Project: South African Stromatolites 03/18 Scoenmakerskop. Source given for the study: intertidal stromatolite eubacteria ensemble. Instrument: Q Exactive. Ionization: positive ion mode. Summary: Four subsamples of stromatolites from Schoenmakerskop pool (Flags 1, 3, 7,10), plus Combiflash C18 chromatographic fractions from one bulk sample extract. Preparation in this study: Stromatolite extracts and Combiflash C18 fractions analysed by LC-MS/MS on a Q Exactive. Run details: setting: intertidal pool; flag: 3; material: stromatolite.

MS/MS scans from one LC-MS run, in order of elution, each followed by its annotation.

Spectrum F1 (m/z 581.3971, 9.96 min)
81.070 (15, C6H9+), 93.070 (16, C7H9+), 95.086 (17, C7H11+), 105.070 (22, C8H9+), 107.086 (19, C8H11+), 109.101 (14, C8H13+), 119.086 (46, C9H11+), 121.101 (22, C9H13+), 131.085 (16, C10H11+), 133.065 (100, C9H9O+), 133.101 (22, C10H13+), 137.096 (35, C9H13O+), 139.112 (15, C9H15O+), 143.086 (24, C11H11+), 145.101 (45, C11H13+), 147.117 (22, C11H15+), 157.101 (46, C12H13+), 159.117 (28, C12H15+), 161.097 (14, C11H13O+), 171.117 (26, C13H15+), 185.132 (14, C14H17+), 195.117 (19, C15H15+), 197.133 (15, C15H17+), 199.148 (13, C15H19+), 203.144 (55, C14H19O+), 209.132 (18, C16H17+), 217.158 (19, C15H21O+), 361.253 (21, C26H33O+)
Assignment: C40H53O3+; most likely C40H52O3 as [M+H]+. No structure assigned. Likely class: Prenol lipids.
Candidates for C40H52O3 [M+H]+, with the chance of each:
Phoenicoxanthin, CC(C=CC=C(C)C=CC1=C(C)C(=O)CCC1(C)C)=CC=CC=C(C)C=CC=C(C)C=CC1=C(C)C(=O)C(O)CC1(C)C 15%
something else 85%

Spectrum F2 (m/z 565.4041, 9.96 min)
81.070 (3, C6H9+), 93.070 (4, C7H9+), 95.086 (6, C7H11+), 105.070 (7, C8H9+), 107.086 (3, C8H11+), 119.086 (11, C9H11+), 121.101 (4, C9H13+), 131.086 (3, C10H11+), 133.065 (100, C9H9O+), 133.101 (5, C10H13+), 137.096 (4, C9H13O+ (*C1=C(C)C(=O)CCC1(C)C)), 139.112 (6, C9H15O+ (*C1=C(C)C(=O)CCC1(C)C)), 143.086 (3, C11H11+), 145.101 (6, C11H13+), 147.080 (3, C10H11O+), 147.117 (5, C11H15+), 157.101 (7, C12H13+), 159.117 (5, C12H15+), 169.101 (3, C13H13+), 171.117 (4, C13H15+), 173.133 (3, C13H17+), 185.133 (8, C14H17+), 187.148 (3, C14H19+), 191.143 (3, C13H19O+), 197.132 (3, C15H17+), 203.143 (52, C14H19O+ (*C=C(C)C=CC1=C(C)C(=O)CCC1(C)C)), 209.133 (4, C16H17+), 215.143 (6, C15H19O+)
Assignment: [M+H]+ of Canthaxanthin (Euglenanone) (C40H52O2); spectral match. C1(C=CC(C)=CC=CC(C)=CC=CC=C(C)C=CC=C(C)C=CC2=C(C)C(=O)CCC2(C)C)=C(C)C(=O)CCC1(C)C. Class: Lipids and lipid-like molecules / Prenol lipids.

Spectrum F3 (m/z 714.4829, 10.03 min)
75.044 (100, C3H7O2+), 81.070 (48, C6H9+), 93.070 (37, C7H9+), 95.049 (35, C6H7O+), 95.086 (58, C7H11+), 105.070 (46, C8H9+), 107.086 (46, C8H11+), 109.101 (32, C8H13+), 119.086 (81, C9H11+), 121.101 (54, C9H13+), 123.117 (22, C9H15+), 131.086 (23, C10H11+), 133.101 (43, C10H13+), 135.117 (26, C10H15+), 145.101 (51, C11H13+), 147.117 (28, C11H15+), 157.101 (49, C12H13+), 159.117 (32, C12H15+), 169.101 (21, C13H13+), 171.117 (30, C13H15+), 177.164 (36, C13H21+), 183.117 (25, C14H15+), 185.132 (20, C14H17+), 197.133 (22, C15H17+), 209.132 (25, C16H17+), 417.315 (19), 509.379 (21), 534.524 (62)
Assignment: Precursor ion composition C38H68NO11+; no structure assigned.

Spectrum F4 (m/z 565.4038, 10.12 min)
81.070 (3, C6H9+), 93.070 (4, C7H9+), 95.086 (7, C7H11+), 105.070 (6, C8H9+), 107.086 (4, C8H11+), 119.086 (12, C9H11+), 121.101 (4, C9H13+), 131.086 (3, C10H11+), 133.065 (100, C9H9O+), 133.101 (5, C10H13+), 137.096 (4, C9H13O+), 139.112 (7, C9H15O+), 143.085 (3, C11H11+), 145.101 (6, C11H13+), 147.081 (3, C10H11O+), 147.117 (5, C11H15+), 157.101 (8, C12H13+), 159.117 (5, C12H15+), 171.117 (4, C13H15+), 173.133 (3, C13H17+), 183.117 (3, C14H15+), 185.133 (8, C14H17+), 191.143 (4, C13H19O+), 197.133 (3, C15H17+), 199.149 (3, C15H19+), 203.143 (52, C14H19O+), 209.132 (4, C16H17+), 215.143 (7, C15H19O+)
Assignment: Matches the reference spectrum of Canthaxanthin (Euglenanone). Formula C40H52O2, ion [M+H]+, structure CC(C=CC=C(C)C=CC1=C(C)C(=O)CCC1(C)C)=CC=CC=C(C)C=CC=C(C)C=CC1=C(C)C(=O)CCC1(C)C. Class: Lipids and lipid-like molecules / Prenol lipids.

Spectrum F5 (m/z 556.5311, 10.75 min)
81.070 (20, C6H9+), 83.086 (9, C6H11+), 91.904 (10), 95.086 (14, C7H11+), 97.101 (7, C7H13+), 127.013 (5), 240.268 (10, C16H34N+), 252.269 (42, C17H34N+), 268.263 (8, C17H34NO+), 270.279 (77, C17H36NO+), 284.295 (18, C18H38NO+), 288.289 (22, C17H38NO2+), 288.318 (5), 312.773 (6), 406.972 (6), 520.511 (32, C34H66NO2+ (loss of 2 H2O)), 538.520 (100, C34H68NO3+ (loss of H2O)), 556.531 (37, C34H70NO4+ precursor)
Assignment: C34H70NO4+; most likely C34H69NO4 as [M+H]+. No structure assigned. Likely class: Sphingolipids.

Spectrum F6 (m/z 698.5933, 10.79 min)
79.974 (2), 81.070 (3), 93.070 (2), 95.086 (4, C7H11+), 109.101 (3, C8H13+), 144.102 (16, C7H14NO2+), 162.112 (5, C7H16NO3+), 236.149 (76, C10H22NO5+), 442.350 (11, C25H48NO5+), 456.368 (17, C26H50NO5+), 460.362 (16, C25H50NO6+), 474.380 (30, C26H52NO6+), 488.396 (3, C27H54NO6+), 524.500 (3), 694.847 (3), 698.588 (100, C41H80NO7+ precursor)
Assignment: Fragments are those of a DGTS or DGTA betaine lipid. Mass fits DGTS 31:0, C41H79NO7, as [M+H]+.

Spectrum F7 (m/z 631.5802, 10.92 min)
91.902 (6), 109.101 (3), 134.934 (3), 312.764 (4), 326.339 (3), 355.314 (5), 493.453 (5), 577.547 (100), 595.557 (83), 613.569 (54, C38H78O3P+ (loss of H2O)), 631.588 (47)
Assignment: C38H80O4P+ fits the precursor and fragments; [M+H]+ of C38H79O4P. Structure not assigned.

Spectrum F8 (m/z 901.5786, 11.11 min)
182.186 (2), 457.236 (2), 459.218 (4), 475.213 (4), 484.225 (2), 485.233 (11), 487.251 (3), 503.247 (11), 513.225 (3), 515.244 (22), 519.237 (2), 521.255 (2), 531.239 (52, C33H31N4O3+), 533.258 (5, C33H33N4O3+), 541.224 (4), 548.245 (3), 549.248 (4, C33H33N4O4+), 558.216 (2), 559.235 (23, C34H31N4O4+), 563.266 (41, C34H35N4O4+), 582.040 (2), 590.252 (5, C37H36NO6+), 591.261 (100, C35H35N4O5+), 593.277 (7, C35H37N4O5+), 622.279 (3), 623.286 (26, C36H39N4O6+), 869.561 (9, C55H73N4O5+ (loss of CH4O)), 883.538 (9)
Assignment: C56H77N4O6+; most likely C56H76N4O6 as [M+H]+. No structure assigned. Likely class: Tetrapyrroles and derivatives.

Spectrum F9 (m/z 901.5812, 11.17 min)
86.958 (1), 91.906 (2), 457.241 (2), 459.219 (5), 473.232 (1), 475.215 (3), 485.236 (12, C32H29N4O+), 486.202 (2), 487.249 (2), 503.245 (10), 513.229 (2), 515.245 (17), 531.239 (57, C33H31N4O3+), 533.252 (2), 541.224 (3), 548.239 (1), 549.251 (4), 559.235 (22, C34H31N4O4+), 563.266 (36, C34H35N4O4+), 575.264 (2), 590.256 (4, C37H36NO6+), 591.261 (100, C35H35N4O5+), 622.280 (6), 623.287 (24, C36H39N4O6+), 682.195 (1), 869.560 (7, C55H73N4O5+ (loss of CH4O)), 883.527 (2), 901.581 (11, C56H77N4O6+ precursor)
Assignment: C56H77N4O6+; most likely C56H76N4O6 as [M+H]+. No structure assigned. Likely class: Tetrapyrroles and derivatives.

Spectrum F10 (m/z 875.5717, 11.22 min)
465.228 (11), 476.257 (6), 479.243 (14), 491.212 (4, C30H27N4O3+), 493.263 (6, C31H33N4O2+), 503.244 (25), 521.254 (6, C32H33N4O3+), 523.232 (8, C31H31N4O4+), 524.246 (4), 537.250 (18, C32H33N4O4+), 552.274 (20, C35H38NO5+), 553.281 (100, C33H37N4O4+), 565.243 (10, C33H33N4O5+), 579.260 (8, C34H35N4O5+), 596.266 (15, C34H36N4O6+•), 597.272 (28, C34H37N4O6+), 666.794 (3), 749.008 (3), 831.581 (20, C53H75N4O4+ (loss of CO2)), 857.561 (4, C54H73N4O5+ (loss of H2O)), 875.563 (42, C54H75N4O6+ precursor)
Assignment: C54H75N4O6+; most likely C54H74N4O6 as [M+H]+. No structure assigned. Likely class: Tetrapyrroles and derivatives.

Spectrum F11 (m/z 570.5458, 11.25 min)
81.070 (17, C6H9+), 83.086 (9, C6H11+), 93.070 (2), 95.086 (18, C7H11+), 97.101 (9, C7H13+), 107.086 (2), 109.101 (12, C8H13+), 111.117 (4), 119.086 (2), 121.101 (3), 123.117 (5, C9H15+), 135.117 (3), 149.133 (2), 233.227 (2), 251.237 (3), 254.285 (7, C17H36N+), 266.284 (32, C18H36N+), 268.264 (9, C17H34NO+), 284.295 (53, C18H38NO+), 286.275 (2), 298.311 (4), 302.306 (9, C18H40NO2+), 308.296 (3), 326.306 (6, C20H40NO2+), 516.512 (3), 534.524 (28, C35H68NO2+ (loss of 2 H2O)), 552.535 (100, C35H70NO3+ (loss of H2O)), 570.546 (18, C35H72NO4+ precursor)
Assignment: C35H72NO4+; most likely C35H71NO4 as [M+H]+. No structure assigned. Likely class: Sphingolipids.

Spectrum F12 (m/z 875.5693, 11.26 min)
85.121 (4), 91.902 (8), 91.907 (4), 349.368 (5), 465.230 (11), 479.244 (12), 503.250 (19), 521.252 (7), 523.638 (5), 537.248 (8, C32H33N4O4+), 552.269 (18), 553.281 (100, C33H37N4O4+), 565.247 (6, C33H33N4O5+), 579.262 (4, C34H35N4O5+), 596.267 (12, C34H36N4O6+•), 597.274 (23, C34H37N4O6+), 638.596 (4), 831.586 (18), 875.569 (48, C54H75N4O6+ precursor)
Assignment: C54H75N4O6+; most likely C54H74N4O6 as [M+H]+. No structure assigned. Likely class: Tetrapyrroles and derivatives.

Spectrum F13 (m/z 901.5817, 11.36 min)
91.906 (6), 96.012 (3), 459.218 (7), 473.234 (11), 475.212 (4), 485.234 (16), 487.249 (4), 503.245 (11), 515.244 (26), 531.239 (66, C33H31N4O3+), 549.251 (4, C33H33N4O4+), 559.234 (30, C34H31N4O4+), 563.184 (5), 563.266 (67, C34H35N4O4+), 575.266 (24, C35H35N4O4+), 590.262 (4), 591.261 (100, C35H35N4O5+), 622.278 (8), 623.287 (62, C36H39N4O6+), 703.976 (4), 775.485 (3), 869.558 (8, C55H73N4O5+ (loss of CH4O)), 883.517 (5), 901.576 (23, C56H77N4O6+ precursor)
Assignment: C56H77N4O6+; most likely C56H76N4O6 as [M+H]+. No structure assigned. Likely class: Tetrapyrroles and derivatives.

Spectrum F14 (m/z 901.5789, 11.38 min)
91.903 (7), 132.836 (4), 160.023 (4), 226.106 (3), 455.277 (4), 459.216 (6), 473.236 (23), 475.213 (6), 485.234 (10), 487.249 (7), 503.246 (15), 513.229 (4), 515.244 (26), 531.241 (56, C33H31N4O3+), 533.243 (4), 549.249 (6, C33H33N4O4+), 559.236 (22, C34H31N4O4+), 563.266 (68, C34H35N4O4+), 575.266 (37, C35H35N4O4+), 591.262 (100, C35H35N4O5+), 621.861 (4), 622.278 (9), 623.287 (61, C36H39N4O6+), 730.730 (4), 901.572 (20)
Assignment: C56H77N4O6+; most likely C56H76N4O6 as [M+H]+. No structure assigned. Likely class: Tetrapyrroles and derivatives.

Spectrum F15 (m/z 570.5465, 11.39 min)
81.070 (18, C6H9+), 83.086 (12, C6H11+), 91.906 (6), 93.070 (6, C7H9+), 95.085 (25, C7H11+), 97.101 (13, C7H13+), 107.086 (3), 109.101 (13, C8H13+), 111.117 (5, C8H15+), 119.086 (3), 121.102 (4), 123.117 (6, C9H15+), 133.101 (4), 135.117 (4, C10H15+), 157.102 (3), 227.200 (6, C14H27O2+), 254.284 (15, C17H36N+), 266.285 (50, C18H36N+), 268.264 (10, C17H34NO+), 284.295 (100, C18H38NO+), 286.274 (5, C17H36NO2+), 298.310 (4, C19H40NO+), 302.305 (29, C18H40NO2+), 326.306 (5, C20H40NO2+), 516.520 (5), 534.525 (36, C35H68NO2+ (loss of 2 H2O)), 552.535 (87, C35H70NO3+ (loss of H2O)), 570.546 (46, C35H72NO4+ precursor)
Assignment: C35H72NO4+; most likely C35H71NO4 as [M+H]+. No structure assigned.

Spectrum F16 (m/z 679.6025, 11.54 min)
77.065 (2), 81.070 (6, C6H9+), 83.086 (4, C6H11+), 88.076 (2), 91.902 (3), 95.086 (6, C7H11+), 97.101 (6, C7H13+), 107.086 (3), 109.101 (4, C8H13+), 111.117 (2), 115.087 (100, C5H11N2O+), 116.071 (29, C5H10NO2+), 121.101 (5, C9H13+), 133.097 (3), 135.118 (3), 141.065 (2), 149.133 (3), 265.254 (2), 324.255 (4), 338.270 (13, C20H36NO3+), 352.286 (22, C21H38NO3+), 361.323 (7, C23H41N2O+), 379.333 (27, C23H43N2O2+), 380.317 (9, C23H42NO3+), 397.343 (18, C23H45N2O3+), 411.358 (3), 415.355 (3), 679.600 (93, C41H79N2O5+ precursor)
Assignment: C41H79N2O5+; most likely C41H78N2O5 as [M+H]+. No structure assigned. Likely class: Carboxylic acids and derivatives.
Candidates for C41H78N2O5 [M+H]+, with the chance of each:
CCCCCCCCC=CCCCCCCCC(=O)OC(CCCCCCCCCCCCCCC)CC(=O)NC(CCCN)C(=O)O (in silico) 10%
CCCCCCCCC=CCCCCCCCC(=O)OC(CCCCCCCCC)CCCCCCCC(=O)NC(CCCN)C(=O)O 10%
something else 80%

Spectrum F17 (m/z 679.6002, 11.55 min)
81.070 (5, C6H9+), 83.086 (6, C6H11+), 95.086 (4, C7H11+), 97.077 (3), 97.102 (4, C7H13+), 107.086 (3), 109.101 (4, C8H13+), 115.087 (86, C5H11N2O+), 116.071 (25, C5H10NO2+), 121.101 (2), 123.117 (2), 135.117 (3, C10H15+), 149.132 (2), 159.077 (2), 265.253 (3), 324.253 (3), 327.054 (2), 333.327 (2), 338.269 (14, C20H36NO3+), 352.285 (22, C21H38NO3+), 361.322 (5, C23H41N2O+), 379.333 (22, C23H43N2O2+), 380.319 (5, C23H42NO3+), 397.343 (15, C23H45N2O3+), 411.358 (2), 446.752 (2), 661.592 (4, C41H77N2O4+ (loss of H2O)), 679.599 (100, C41H79N2O5+ precursor)
Assignment: C41H79N2O5+; most likely C41H78N2O5 as [M+H]+. No structure assigned. Likely class: Carboxylic acids and derivatives.
Candidates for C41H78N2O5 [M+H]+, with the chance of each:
CCCCCCCCC=CCCCCCCCC(=O)OC(CCCCCCCCCCCCCCC)CC(=O)NC(CCCN)C(=O)O (in silico) 10%
CCCCCCCCC=CCCCCCCCC(=O)OC(CCCCCCCCC)CCCCCCCC(=O)NC(CCCN)C(=O)O 10%
something else 80%

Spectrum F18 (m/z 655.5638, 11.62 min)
83.086 (2), 91.904 (2), 95.086 (2), 97.101 (3), 113.071 (2), 115.087 (100, C5H11N2O+), 116.071 (11, C5H10NO2+), 121.101 (2), 133.097 (2), 141.066 (2), 149.133 (2), 159.077 (3), 291.281 (2), 319.273 (2), 333.292 (2), 337.285 (18, C20H37N2O2+), 338.268 (4), 347.308 (2), 351.304 (6, C26H39+), 352.287 (3), 355.296 (10, C20H39N2O3+), 365.317 (9, C22H41N2O2+), 366.300 (2), 369.312 (5, C21H41N2O3+), 383.328 (9, C22H43N2O3+), 623.535 (2), 637.550 (2), 655.565 (35, C38H75N2O6+ precursor)
Assignment: C38H75N2O6+; most likely C38H74N2O6 as [M+H]+. No structure assigned. Likely class: Carboxylic acids and derivatives.
Candidates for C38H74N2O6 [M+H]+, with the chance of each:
CC(C)CCCCCCCCCCCC(CC(=O)NC(CCCN)C(=O)O)OC(=O)CC(O)CCCCCCCCCCC(C)C (in silico) 9%
CC(C)CCCCCCCCCCCC(O)CC(=O)NC(CCCNC(=O)CC(O)CCCCCCCCCCC(C)C)C(=O)O (in silico) 3%
something else 88%

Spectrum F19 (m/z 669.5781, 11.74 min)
81.070 (2), 83.086 (2), 85.065 (1), 95.086 (2), 97.076 (2), 97.101 (2), 114.055 (2), 115.087 (100, C5H11N2O+), 116.071 (10, C5H10NO2+), 121.102 (1), 129.102 (3), 133.097 (3), 141.066 (2), 147.113 (1), 159.077 (4), 283.264 (2), 319.311 (2), 323.306 (2), 347.305 (6, C22H39N2O+), 351.300 (7, C21H39N2O2+), 365.316 (24, C22H41N2O2+), 366.301 (8, C22H40NO3+), 369.312 (5, C21H41N2O3+), 383.328 (19, C22H43N2O3+), 401.338 (4), 427.292 (2), 651.566 (2), 669.581 (38, C39H77N2O6+ precursor)
Assignment: C39H77N2O6+; most likely C39H76N2O6 as [M+H]+. No structure assigned. Likely class: Carboxylic acids and derivatives.
Candidates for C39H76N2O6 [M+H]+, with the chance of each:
CCCCCCCCCCCCCCCC(CC(=O)NC(CCCN)C(=O)O)OC(=O)CC(O)CCCCCCCCCCCCC (in silico) 6%
CC(C)CCCCCCCCCCCC(O)CC(=O)OC(CCCCCCCCCCCC(C)C)CC(=O)NC(CCCN)C(=O)O (in silico) 4%
something else 90%

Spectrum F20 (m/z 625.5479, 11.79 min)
83.085 (3), 84.081 (6), 91.904 (3), 95.086 (3), 97.076 (2), 97.101 (2, C7H13+), 115.087 (100, C5H11N2O+), 116.071 (14, C5H10NO2+), 129.102 (14), 133.098 (2, C5H13N2O2+), 135.117 (2), 141.066 (3, C6H9N2O2+), 159.076 (2), 319.311 (2, C21H39N2+), 324.872 (2), 325.272 (3), 347.307 (8), 351.302 (5), 357.313 (4, C20H41N2O3+), 365.316 (34, C22H41N2O2+), 365.359 (3), 366.300 (7, C22H40NO3+), 369.313 (5), 383.327 (18, C22H43N2O3+), 431.763 (2), 448.218 (2), 607.539 (4, C37H71N2O4+ (loss of H2O)), 625.546 (84, C37H73N2O5+ precursor)
Assignment: [M+H]+ of C37H72N2O5. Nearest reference: NAOrn with 2 chains, 32:0 in total; the fit is partial.

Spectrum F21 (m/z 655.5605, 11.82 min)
81.070 (2), 83.086 (2), 95.086 (2), 97.076 (3), 109.101 (2), 115.087 (100, C5H11N2O+), 116.071 (10, C5H10NO2+), 121.101 (1), 133.097 (2), 141.066 (2), 159.077 (3), 163.149 (2), 251.237 (2), 319.275 (3), 333.291 (3), 337.286 (15, C20H37N2O2+), 337.323 (2), 338.269 (3), 347.305 (2), 351.301 (9, C21H39N2O2+), 352.284 (2), 355.295 (8, C20H39N2O3+), 365.316 (6, C22H41N2O2+), 369.311 (6, C21H41N2O3+), 383.327 (6, C22H43N2O3+), 605.527 (2), 637.554 (2), 655.562 (32, C38H75N2O6+ precursor)
Assignment: C38H75N2O6+; most likely C38H74N2O6 as [M+H]+. No structure assigned. Likely class: Carboxylic acids and derivatives.
Candidates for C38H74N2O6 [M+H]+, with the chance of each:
CC(C)CCCCCCCCCCCC(CC(=O)NC(CCCN)C(=O)O)OC(=O)CC(O)CCCCCCCCCCC(C)C (in silico) 9%
CC(C)CCCCCCCCCCCC(O)CC(=O)NC(CCCNC(=O)CC(O)CCCCCCCCCCC(C)C)C(=O)O (in silico) 3%
something else 88%

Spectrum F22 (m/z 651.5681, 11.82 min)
81.070 (3), 83.086 (1), 84.081 (2), 95.086 (1), 97.076 (2), 97.101 (2), 113.071 (1), 115.087 (100, C5H11N2O+), 116.071 (6, C5H10NO2+), 129.103 (4), 133.098 (2), 141.066 (4, C6H9N2O2+), 159.077 (2), 237.222 (3), 305.297 (1), 333.289 (5, C21H37N2O+), 347.307 (2), 351.301 (20, C21H39N2O2+), 352.285 (4), 365.317 (13, C22H41N2O2+), 369.312 (9, C21H41N2O3+), 377.318 (2), 383.327 (3), 395.326 (1), 397.342 (2), 633.555 (3), 651.567 (23, C39H75N2O5+ precursor)
Assignment: C39H75N2O5+; most likely C39H74N2O5 as [M+H]+. No structure assigned. Likely class: Carboxylic acids and derivatives.
Candidates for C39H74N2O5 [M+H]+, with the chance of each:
CCCCCCCCC=CCCCCCCCC(=O)OC(CCCCCCCCCCCCC)CC(=O)NC(CCCN)C(=O)O (in silico) 9%
CCCCCCCCC=CCCCCCCCC(=O)OC(CCCCCCCC)CCCCCCC(=O)NC(CCCN)C(=O)O 7%
something else 84%
